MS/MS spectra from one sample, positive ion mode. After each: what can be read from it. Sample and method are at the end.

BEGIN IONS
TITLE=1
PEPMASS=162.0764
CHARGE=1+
57.034 8 C3H5O+ loss of C3H7NO3
60.045 9 C2H6NO+ loss of C4H6O3
61.029 18 C2H5O2+ loss of C4H7NO2
69.034 44 C4H5O+ loss of C2H7NO3
70.066 7 C4H8N+ loss of C2H4O4
73.029 12 C3H5O2+ loss of C3H7NO2
74.061 9 C3H8NO+ loss of C3H4O3
81.034 9 C5H5O+ loss of CH7NO3
84.045 10 C4H6NO+ loss of C2H6O3
85.029 100 C4H5O2+ loss of C2H7NO2
87.045 8 C4H7O2+ loss of C2H5NO2
91.040 8 C3H7O3+ loss of C3H5NO
97.029 23 C5H5O2+ loss of CH7NO2
98.061 12 C5H8NO+ loss of CH2O2 + H2O
99.045 9 C5H7O2+ loss of CH5NO2
102.056 8 C4H8NO2+ loss of C2H4O2
102.092 7
103.040 6 C4H7O3+ loss of C2H5NO
107.061 16
116.071 10 C5H10NO2+ loss of CH2O2
117.055 10 C5H9O3+ loss of CH3NO
120.066 8 C4H10NO3+ loss of C2H2O
126.056 13 C6H8NO2+ loss of 2 H2O
127.040 24 C6H7O3+ loss of H2O + NH3
134.061 6
144.066 20 C6H10NO3+ loss of H2O
144.113 8
153.066 34
END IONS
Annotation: Ion formula C6H12NO4+; adduct and structure open. It comes off at 0.8 min.

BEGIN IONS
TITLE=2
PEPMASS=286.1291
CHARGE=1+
97.029 7 C5H5O2+ loss of C8H15NO4
107.050 100 C7H7O+ loss of C6H13NO5
108.053 10
144.066 12 C6H10NO3+ loss of C7H10O3
162.077 65 C6H12NO4+ loss of C7H8O2
163.080 5
180.087 8 C6H14NO5+ loss of C7H6O
268.119 24 C13H18NO5+ loss of H2O
269.121 6
286.129 13 C13H20NO6+ precursor
END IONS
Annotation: C13H20NO6+; most likely C13H19NO6 as [M+H]+. No structure assigned. Likely class: Phenols. It comes off at 0.8 min.

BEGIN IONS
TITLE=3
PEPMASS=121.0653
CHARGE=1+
53.040 8 C4H5+ loss of C4H4O
91.055 24 C7H7+ loss of CH2O
93.045 2
93.071 41 C7H9+ loss of CO
94.066 4
94.074 5
95.050 5 C6H7O+ loss of C2H2
103.055 39 C8H7+ loss of H2O
104.058 6
104.071 2
112.040 5
121.065 100 C8H9O+ precursor
END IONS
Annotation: Ion formula C8H9O+; adduct and structure open. It comes off at 0.8 min.

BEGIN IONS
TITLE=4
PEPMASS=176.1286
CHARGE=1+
70.066 19 C4H8N+ loss of C4H10O3
71.050 8 C4H7O+ loss of C4H11NO2
72.082 9 C4H10N+ loss of C4H8O3
80.050 5 C5H6N+ loss of C3H12O3
84.082 4 C5H10N+ loss of C3H8O3
86.061 5 C4H8NO+ loss of C4H10O2
87.045 8 C4H7O2+ loss of C4H11NO
88.076 7 C4H10NO+ loss of C4H8O2
98.061 8 C5H8NO+ loss of C3H10O2
112.113 47 C7H14N+ loss of CH2O2 + H2O
113.116 6
116.071 8 C5H10NO2+ loss of C3H8O
130.087 9 C6H12NO2+ loss of C2H6O
130.123 100 C7H16NO+ loss of CH2O2
131.127 14
136.062 6
158.082 5
158.118 5 C8H16NO2+ loss of H2O
158.129 19
176.128 24 C8H18NO3+ precursor
END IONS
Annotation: C8H18NO3+; most likely C8H17NO3 as [M+H]+. No structure assigned. Likely class: Carboxylic acids and derivatives. It comes off at 0.8 min.
Chance of each structure for C8H17NO3 [M+H]+: 2-(2-hydroxypropylamino)pentanoic acid, CCCC(NCC(C)O)C(=O)O, p=42%; 2-(2-hydroxypropylamino)-3-methylbutanoic acid, CC(O)CNC(C(=O)O)C(C)C, p=11%; 2-(2-hydroxybutylamino)butanoic acid, CCC(O)CNC(CC)C(=O)O, p=3%; something else, p=44%

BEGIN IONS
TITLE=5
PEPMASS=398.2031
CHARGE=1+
69.034 11 C4H5O+
85.029 23 C4H5O2+
86.097 30 C5H12N+
97.029 7 C5H5O2+
110.072 5
127.039 9 C6H7O3+
152.107 4 C9H14NO+
200.129 19 C10H18NO3+ loss of C6H14O7
218.139 100 C10H20NO4+ loss of C6H12O6
219.143 14
236.150 4 C10H22NO5+ loss of C6H10O5
380.193 71 C16H30NO9+ loss of H2O
381.196 15
398.203 42 C16H32NO10+ precursor
END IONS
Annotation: C16H32NO10+; most likely C16H31NO10 as [M+H]+. No structure assigned. Likely class: Organooxygen compounds. It comes off at 0.8 min.

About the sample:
Sample origin: Cyrtopodium glutiniferum
Instrument: Q Exactive Plus
Preparation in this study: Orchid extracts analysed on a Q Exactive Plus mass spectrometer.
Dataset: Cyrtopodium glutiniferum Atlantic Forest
